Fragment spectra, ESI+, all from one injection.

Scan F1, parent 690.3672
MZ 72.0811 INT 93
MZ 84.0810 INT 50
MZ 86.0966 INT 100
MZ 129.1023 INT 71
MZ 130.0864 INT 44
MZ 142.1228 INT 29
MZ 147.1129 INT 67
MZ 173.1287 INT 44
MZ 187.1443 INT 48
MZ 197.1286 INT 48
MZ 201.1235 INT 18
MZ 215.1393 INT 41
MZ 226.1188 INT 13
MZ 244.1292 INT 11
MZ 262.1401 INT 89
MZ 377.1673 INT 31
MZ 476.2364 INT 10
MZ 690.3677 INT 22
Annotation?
Ion C29H52N7O12+, likely [M+H]+ of C29H51N7O12; structure open. (p = 0.97). tR 1.0 min.

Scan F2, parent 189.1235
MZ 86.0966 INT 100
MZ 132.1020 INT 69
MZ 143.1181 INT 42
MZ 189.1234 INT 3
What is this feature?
Ion C8H17N2O3+, likely [M+H]+ of C8H16N2O3; structure open. Class: Carboxylic acids and derivatives. (p = 0.98). tR 0.8 min.
Chance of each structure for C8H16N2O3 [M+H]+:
- Gly-Ile, CCC(C)C(NC(=O)CN)C(=O)O: 0.16
- Gly-Leu, CC(C)CC(NC(=O)CN)C(=O)O: 0.12
- other: 0.72

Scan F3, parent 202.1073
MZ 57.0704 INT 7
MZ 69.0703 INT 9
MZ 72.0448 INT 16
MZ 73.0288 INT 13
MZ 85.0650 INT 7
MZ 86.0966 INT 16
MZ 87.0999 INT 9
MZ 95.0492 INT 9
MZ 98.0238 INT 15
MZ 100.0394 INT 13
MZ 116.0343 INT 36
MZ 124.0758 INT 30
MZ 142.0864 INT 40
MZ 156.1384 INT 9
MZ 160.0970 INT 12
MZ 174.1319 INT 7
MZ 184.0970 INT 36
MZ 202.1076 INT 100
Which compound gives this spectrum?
pantothenic acid, C9H17NO5, [M+H-H2O]+, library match (level 2). SMILES CC(C)(CO)C(O)C(=O)NCCC(=O)O. tR 0.6 min.

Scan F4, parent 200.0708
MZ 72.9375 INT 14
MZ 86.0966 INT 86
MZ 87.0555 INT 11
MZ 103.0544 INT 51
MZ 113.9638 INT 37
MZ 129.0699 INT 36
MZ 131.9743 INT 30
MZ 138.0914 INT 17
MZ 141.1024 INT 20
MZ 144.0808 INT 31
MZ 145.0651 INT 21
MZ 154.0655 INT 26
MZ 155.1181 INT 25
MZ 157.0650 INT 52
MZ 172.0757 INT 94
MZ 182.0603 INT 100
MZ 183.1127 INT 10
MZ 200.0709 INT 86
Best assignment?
Composition C12H10NO2+; not identified further. (p = 0.99). tR 0.9 min.
Chance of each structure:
- 1-(2-phenylethenyl)pyrrole-2,5-dione, O=C1C=CC(=O)N1C=Cc1ccccc1 as [M+H]+: 0.39
- 1-(2-hydroxy-2-phenylethyl)pyrrole-2,5-dione, O=C1C=CC(=O)N1CC(O)c1ccccc1 as [M+H-H2O]+: 0.14
- 1-(7-bicyclo[4.2.0]octa-1,3,5-trienyl)pyrrole-2,5-dione, O=C1C=CC(=O)N1C1Cc2ccccc21 as [M+H]+: 0.05
- other: 0.42

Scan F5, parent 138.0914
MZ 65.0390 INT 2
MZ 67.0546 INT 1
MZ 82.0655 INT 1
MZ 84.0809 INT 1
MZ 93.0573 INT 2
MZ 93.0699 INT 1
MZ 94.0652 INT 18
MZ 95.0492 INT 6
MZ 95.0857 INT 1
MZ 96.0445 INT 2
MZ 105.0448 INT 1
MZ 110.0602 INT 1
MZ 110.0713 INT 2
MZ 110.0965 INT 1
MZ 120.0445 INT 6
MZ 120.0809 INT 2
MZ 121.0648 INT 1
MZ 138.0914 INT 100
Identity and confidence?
Composition C8H12NO+; not identified further. (p = 1.00). tR 0.7 min.

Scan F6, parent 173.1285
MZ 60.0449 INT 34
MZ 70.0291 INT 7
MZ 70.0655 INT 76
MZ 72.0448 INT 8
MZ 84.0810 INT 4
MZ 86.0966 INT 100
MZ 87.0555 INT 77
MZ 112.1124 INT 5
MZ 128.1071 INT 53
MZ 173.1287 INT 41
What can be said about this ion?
Composition C8H17N2O2+; not identified further. Class: Carboxylic acids and derivatives. (p = 0.95). tR 0.7 min.

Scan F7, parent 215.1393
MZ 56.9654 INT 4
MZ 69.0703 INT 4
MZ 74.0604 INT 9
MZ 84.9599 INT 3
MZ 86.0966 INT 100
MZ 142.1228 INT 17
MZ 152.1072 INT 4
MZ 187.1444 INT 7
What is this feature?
Composition C10H19N2O3+; not identified further. Class: Carboxylic acids and derivatives. (p = 1.00) Possibly an in-source product of F1. tR 1.0 min.

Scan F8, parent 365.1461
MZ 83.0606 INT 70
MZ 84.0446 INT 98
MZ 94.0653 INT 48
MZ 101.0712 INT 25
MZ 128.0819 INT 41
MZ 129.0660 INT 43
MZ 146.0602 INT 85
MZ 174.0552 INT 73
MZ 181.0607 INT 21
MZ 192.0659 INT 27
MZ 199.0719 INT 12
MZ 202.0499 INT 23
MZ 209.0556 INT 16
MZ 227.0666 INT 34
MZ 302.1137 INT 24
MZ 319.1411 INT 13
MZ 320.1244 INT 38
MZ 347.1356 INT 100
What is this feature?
Ion C16H21N4O6+, likely [M+H]+ of C16H20N4O6; structure open. (p = 0.98). tR 0.8 min.
Chance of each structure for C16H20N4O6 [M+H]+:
- NC(=O)CCC(N)C(=O)NC(CC(=O)c1ccccc1NC=O)C(=O)O (in silico): 0.10
- other: 0.90

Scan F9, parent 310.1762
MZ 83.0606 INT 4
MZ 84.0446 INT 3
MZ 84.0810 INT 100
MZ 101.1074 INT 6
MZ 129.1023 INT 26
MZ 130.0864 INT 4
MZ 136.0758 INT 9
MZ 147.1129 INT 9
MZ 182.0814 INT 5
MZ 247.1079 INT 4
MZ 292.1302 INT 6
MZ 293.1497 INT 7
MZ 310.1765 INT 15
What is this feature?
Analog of Lysyl-serine (NCCCCC(N)C(=O)NC(CO)C(=O)O); mass difference +76.0313, +C6H4. Likely C15H23N3O4, observed as [M+H]+. The formula is firmer than the structure. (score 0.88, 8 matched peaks). tR 0.6 min.

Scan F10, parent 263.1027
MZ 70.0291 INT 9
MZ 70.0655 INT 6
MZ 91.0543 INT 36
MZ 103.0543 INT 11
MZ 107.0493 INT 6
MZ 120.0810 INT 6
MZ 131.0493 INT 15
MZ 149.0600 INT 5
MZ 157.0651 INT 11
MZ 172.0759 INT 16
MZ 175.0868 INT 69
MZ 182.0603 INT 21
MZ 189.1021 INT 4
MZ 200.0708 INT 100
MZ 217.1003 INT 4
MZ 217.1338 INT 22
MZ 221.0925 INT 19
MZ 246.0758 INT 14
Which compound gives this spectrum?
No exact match. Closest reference: Aspartame, COC(=O)C(Cc1ccccc1)N=C(O)C(N)CC(=O)O ([M+H-H2O]+ 277.1183), shifted by -14.0157 (-CH2). Ion formula C13H15N2O4+. The scaffold is a hypothesis. tR 0.9 min.

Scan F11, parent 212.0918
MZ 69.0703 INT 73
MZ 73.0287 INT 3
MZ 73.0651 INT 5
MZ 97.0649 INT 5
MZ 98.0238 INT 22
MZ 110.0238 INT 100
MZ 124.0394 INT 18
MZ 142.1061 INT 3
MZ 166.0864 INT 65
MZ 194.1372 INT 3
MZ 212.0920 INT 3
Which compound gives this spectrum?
Ion C10H14NO4+, likely [M+H]+ of C10H13NO4; structure open. Class: Carboxylic acids and derivatives. (p = 0.99). tR 0.7 min.
Chance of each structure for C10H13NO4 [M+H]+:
- 2-(2,5-dioxopyrrol-1-yl)-4-methylpentanoic acid, CC(C)CC(C(=O)O)N1C(=O)C=CC1=O: 0.18
- 2-(2,5-dioxopyrrol-1-yl)-3-methylpentanoic acid, CCC(C)C(C(=O)O)N1C(=O)C=CC1=O: 0.08
- other: 0.74

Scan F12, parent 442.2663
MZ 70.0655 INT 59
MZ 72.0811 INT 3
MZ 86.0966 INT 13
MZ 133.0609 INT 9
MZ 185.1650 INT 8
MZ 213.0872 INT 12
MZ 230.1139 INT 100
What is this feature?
Ion C20H36N5O6+, likely [M+H]+ of C20H35N5O6; structure open. (p = 1.00). tR 0.7 min.
Chance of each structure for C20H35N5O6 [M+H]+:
- CC(C)CC(N)C(=O)NC(C(=O)N1CCCC1C(=O)NC(CC(N)=O)C(=O)O)C(C)C (in silico): 0.07
- CCC(C)C(N)C(=O)NC(C(=O)N1CCCC1C(=O)NC(CC(N)=O)C(=O)O)C(C)C (in silico): 0.04
- other: 0.89

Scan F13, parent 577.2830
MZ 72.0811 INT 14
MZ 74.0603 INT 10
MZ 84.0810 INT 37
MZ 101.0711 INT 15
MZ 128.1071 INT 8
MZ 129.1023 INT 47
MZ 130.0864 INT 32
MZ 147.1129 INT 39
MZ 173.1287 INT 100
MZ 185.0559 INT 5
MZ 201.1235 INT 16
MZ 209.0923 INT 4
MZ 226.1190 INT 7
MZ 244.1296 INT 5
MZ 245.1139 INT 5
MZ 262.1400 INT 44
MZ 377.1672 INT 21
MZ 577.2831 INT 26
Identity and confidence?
Ion C23H41N6O11+, likely [M+H]+ of C23H40N6O11; structure open. (p = 1.00). tR 1.0 min.
Chance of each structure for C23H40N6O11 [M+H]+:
- CC(C)C(NC(=O)C(N)C(C)O)C(=O)NC(CC(=O)O)C(=O)NC(CC(=O)O)C(=O)NC(CCCCN)C(=O)O (in silico): 0.13
- other: 0.87

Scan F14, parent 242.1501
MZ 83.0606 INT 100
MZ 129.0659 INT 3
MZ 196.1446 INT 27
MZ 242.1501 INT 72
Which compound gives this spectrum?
Ion C11H20N3O3+, likely [M+H]+ of C11H19N3O3; structure open. Class: Carboxylic acids and derivatives. (p = 0.84). tR 0.6 min.
Chance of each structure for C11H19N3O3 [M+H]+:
- CC(C)CC(NC(=O)C1CCC(N)=N1)C(=O)O (in silico): 0.10
- CCC(C)C(NC(=O)C1CCC(N)=N1)C(=O)O (in silico): 0.09
- other: 0.81

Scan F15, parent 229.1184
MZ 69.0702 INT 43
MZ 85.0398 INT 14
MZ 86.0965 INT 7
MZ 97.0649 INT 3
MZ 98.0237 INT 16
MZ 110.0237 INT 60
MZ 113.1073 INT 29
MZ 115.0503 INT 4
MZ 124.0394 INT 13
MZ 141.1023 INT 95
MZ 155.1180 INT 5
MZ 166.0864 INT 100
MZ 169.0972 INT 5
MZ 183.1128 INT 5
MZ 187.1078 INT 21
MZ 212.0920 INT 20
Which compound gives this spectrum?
Composition C10H17N2O4+; not identified further. (p = 1.00). tR 0.6 min.

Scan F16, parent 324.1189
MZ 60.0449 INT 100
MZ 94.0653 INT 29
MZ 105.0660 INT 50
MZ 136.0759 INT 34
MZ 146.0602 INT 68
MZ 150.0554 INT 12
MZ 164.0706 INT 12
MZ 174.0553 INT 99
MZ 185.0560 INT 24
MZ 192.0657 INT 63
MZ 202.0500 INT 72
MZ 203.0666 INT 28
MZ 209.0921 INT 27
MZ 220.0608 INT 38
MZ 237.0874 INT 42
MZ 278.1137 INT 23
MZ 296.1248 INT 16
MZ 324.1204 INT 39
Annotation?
Ion C14H18N3O6+, likely [M+H]+ of C14H17N3O6; structure open. (p = 0.95). tR 0.8 min.
Chance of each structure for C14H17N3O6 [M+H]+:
- NC(CO)C(=O)NC(CC(=O)c1ccccc1NC=O)C(=O)O (in silico): 0.16
- Nc1ccccc1C(=O)CC(NC(=O)C(N)CC(=O)O)C(=O)O (in silico): 0.03
- other: 0.81

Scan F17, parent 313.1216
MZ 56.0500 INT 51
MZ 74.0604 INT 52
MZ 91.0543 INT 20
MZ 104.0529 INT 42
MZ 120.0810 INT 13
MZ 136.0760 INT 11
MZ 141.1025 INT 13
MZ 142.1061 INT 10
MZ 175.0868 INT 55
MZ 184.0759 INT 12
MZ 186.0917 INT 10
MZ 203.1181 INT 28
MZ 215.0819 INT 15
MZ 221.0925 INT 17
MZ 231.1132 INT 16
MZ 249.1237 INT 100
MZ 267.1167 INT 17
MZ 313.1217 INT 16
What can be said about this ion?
Ion C14H21N2O4S+, likely [M+H]+ of C14H20N2O4S; structure open. (p = 0.97). tR 1.1 min.
Chance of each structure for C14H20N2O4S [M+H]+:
- CS(=O)CCC(N)C(=O)NC(Cc1ccccc1)C(=O)O (in silico): 0.22
- other: 0.78

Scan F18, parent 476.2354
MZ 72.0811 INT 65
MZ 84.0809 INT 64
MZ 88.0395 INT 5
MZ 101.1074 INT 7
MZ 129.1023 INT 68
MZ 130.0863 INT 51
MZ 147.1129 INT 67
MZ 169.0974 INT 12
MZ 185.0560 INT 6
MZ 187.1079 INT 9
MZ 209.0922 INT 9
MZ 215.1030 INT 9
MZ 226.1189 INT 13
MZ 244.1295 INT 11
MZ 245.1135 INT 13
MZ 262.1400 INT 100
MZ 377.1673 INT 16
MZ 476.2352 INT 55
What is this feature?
Ion C19H34N5O9+, likely [M+H]+ of C19H33N5O9; structure open. (p = 1.00). tR 1.0 min.
Chance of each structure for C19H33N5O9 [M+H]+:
- CC(C)C(N)C(=O)NC(CC(=O)O)C(=O)NC(CC(=O)O)C(=O)NC(CCCCN)C(=O)O (in silico): 0.19
- other: 0.81

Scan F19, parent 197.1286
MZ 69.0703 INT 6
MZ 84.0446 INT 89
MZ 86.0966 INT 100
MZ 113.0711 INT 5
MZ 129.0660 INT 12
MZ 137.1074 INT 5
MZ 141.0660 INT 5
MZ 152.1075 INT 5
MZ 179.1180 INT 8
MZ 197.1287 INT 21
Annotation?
Composition C10H17N2O2+; not identified further. Class: Carboxylic acids and derivatives. (p = 0.93). tR 0.7 min.

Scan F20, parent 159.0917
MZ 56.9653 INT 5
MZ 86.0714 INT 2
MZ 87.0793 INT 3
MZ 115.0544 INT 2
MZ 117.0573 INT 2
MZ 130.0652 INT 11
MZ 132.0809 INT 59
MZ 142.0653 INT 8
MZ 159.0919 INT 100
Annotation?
Ion C10H11N2+, likely [M+H]+ of C10H10N2; structure open. (p = 0.80). tR 1.0 min.
Chance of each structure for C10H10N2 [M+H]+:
- 1,2,3,4-tetrahydropyrrolo[2,3-b]indole, c1ccc2c3c([nH]c2c1)NCC3: 0.13
- other: 0.87

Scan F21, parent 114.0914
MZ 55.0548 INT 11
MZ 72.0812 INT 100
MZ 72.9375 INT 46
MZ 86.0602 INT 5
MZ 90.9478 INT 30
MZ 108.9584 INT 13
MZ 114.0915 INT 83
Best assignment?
Composition C6H12NO+; not identified further. (p = 1.00). tR 0.9 min.
Chance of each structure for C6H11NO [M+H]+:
- Caprolactam, OC1=NCCCCC1: 0.17
- 3-iminohexan-2-one, CCCC(=N)C(C)=O: 0.06
- other: 0.77

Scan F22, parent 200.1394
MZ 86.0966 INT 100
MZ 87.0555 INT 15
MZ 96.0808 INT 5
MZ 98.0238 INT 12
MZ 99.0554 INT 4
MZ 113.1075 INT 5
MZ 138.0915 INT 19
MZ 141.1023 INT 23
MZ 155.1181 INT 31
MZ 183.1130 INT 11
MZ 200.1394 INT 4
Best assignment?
Tentative composition C9H18N3O2+. Class: Carboxylic acids and derivatives. (p = 0.90). tR 0.6 min.

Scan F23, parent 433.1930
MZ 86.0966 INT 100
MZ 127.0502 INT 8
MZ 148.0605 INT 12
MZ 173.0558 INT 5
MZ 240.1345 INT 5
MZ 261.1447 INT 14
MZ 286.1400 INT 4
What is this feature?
Ion C17H29N4O9+, likely [M+H]+ of C17H28N4O9; structure open. Class: Polypeptides. (p = 1.00). tR 0.6 min.
Chance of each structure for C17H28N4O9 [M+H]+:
- CC(C)CC(NC(=O)C(CC(=O)O)NC(=O)CN)C(=O)NC(CCC(=O)O)C(=O)O (in silico): 0.19
- other: 0.81

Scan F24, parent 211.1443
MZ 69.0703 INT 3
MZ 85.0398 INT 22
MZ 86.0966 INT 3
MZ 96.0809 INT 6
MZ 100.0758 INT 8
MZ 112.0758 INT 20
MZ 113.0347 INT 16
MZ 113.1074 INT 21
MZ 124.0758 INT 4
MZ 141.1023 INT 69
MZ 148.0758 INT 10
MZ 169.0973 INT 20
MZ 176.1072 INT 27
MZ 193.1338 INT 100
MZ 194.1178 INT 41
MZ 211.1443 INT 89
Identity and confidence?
Ion C11H19N2O2+, likely [M+H]+ of C11H18N2O2; structure open. (p = 0.91). tR 0.8 min.

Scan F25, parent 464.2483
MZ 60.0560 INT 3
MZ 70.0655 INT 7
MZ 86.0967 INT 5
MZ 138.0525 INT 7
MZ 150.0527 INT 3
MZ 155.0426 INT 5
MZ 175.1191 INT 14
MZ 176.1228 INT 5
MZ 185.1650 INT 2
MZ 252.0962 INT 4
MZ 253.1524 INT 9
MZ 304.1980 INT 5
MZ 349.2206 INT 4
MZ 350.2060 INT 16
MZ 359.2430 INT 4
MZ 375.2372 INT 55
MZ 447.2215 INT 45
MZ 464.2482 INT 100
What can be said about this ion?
Ion C20H35N5NaO6+, likely [M+Na]+ of C20H35N5O6; structure open. (p = 0.96). tR 0.8 min.
Chance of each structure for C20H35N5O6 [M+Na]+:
- CC(C)CC(N)C(=O)NC(C(=O)N1CCCC1C(=O)NC(CC(N)=O)C(=O)O)C(C)C (in silico): 0.13
- CCC(C)C(N)C(=O)NC(C(=O)N1CCCC1C(=O)NC(CC(N)=O)C(=O)O)C(C)C (in silico): 0.03
- other: 0.84

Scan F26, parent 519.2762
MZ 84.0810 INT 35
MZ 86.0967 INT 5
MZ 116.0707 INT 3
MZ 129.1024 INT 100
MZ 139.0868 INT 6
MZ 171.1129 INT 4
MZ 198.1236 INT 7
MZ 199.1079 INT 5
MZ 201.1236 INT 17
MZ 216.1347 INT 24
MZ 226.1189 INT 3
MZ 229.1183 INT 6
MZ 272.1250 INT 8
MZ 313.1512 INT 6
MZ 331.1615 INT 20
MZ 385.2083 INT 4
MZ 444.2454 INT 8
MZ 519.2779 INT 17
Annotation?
Ion C21H39N6O9+, likely [M+H]+ of C21H38N6O9; structure open. (p = 0.99). tR 0.6 min.

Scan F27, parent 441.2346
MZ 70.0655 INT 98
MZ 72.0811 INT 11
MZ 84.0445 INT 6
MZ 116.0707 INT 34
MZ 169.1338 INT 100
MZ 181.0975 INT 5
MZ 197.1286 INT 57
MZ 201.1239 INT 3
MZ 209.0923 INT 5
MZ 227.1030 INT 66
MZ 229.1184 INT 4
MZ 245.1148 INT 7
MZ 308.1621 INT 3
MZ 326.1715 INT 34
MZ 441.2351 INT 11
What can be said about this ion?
Ion C20H33N4O7+, likely [M+H]+ of C20H32N4O7; structure open. (p = 0.98). tR 1.1 min.
Chance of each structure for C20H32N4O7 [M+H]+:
- CC(C)C(NC(=O)C1CCCN1)C(=O)NC(CCC(=O)O)C(=O)N1CCCC1C(=O)O (in silico): 0.22
- other: 0.78

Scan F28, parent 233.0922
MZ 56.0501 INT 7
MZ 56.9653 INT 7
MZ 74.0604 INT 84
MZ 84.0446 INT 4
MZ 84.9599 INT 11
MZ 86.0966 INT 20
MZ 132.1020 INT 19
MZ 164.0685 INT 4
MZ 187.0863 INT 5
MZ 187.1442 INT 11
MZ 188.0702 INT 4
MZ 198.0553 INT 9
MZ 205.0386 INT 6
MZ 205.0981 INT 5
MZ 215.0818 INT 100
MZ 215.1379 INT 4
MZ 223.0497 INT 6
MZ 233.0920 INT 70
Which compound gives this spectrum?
Ion C12H13N2O3+, likely [M+H]+ of C12H12N2O3; structure open. (p = 0.88). tR 1.0 min.

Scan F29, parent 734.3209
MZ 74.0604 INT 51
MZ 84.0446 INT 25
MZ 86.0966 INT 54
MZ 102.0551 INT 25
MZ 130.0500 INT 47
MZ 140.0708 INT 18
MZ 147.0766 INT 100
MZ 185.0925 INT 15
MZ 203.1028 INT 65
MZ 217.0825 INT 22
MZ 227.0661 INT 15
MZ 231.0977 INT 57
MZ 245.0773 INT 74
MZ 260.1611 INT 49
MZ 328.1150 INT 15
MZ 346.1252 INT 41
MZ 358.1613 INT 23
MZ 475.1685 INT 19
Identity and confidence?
Ion C29H48N7O15+, likely [M+H]+ of C29H47N7O15; structure open. (p = 0.98). tR 1.1 min.

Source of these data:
Source given for the study: Bacteria
MS platform: Q Exactive
This injection: strain: JB182
Project: Cheese culture extracts 20190516
Keywords: cheese, bacteria, siderophore
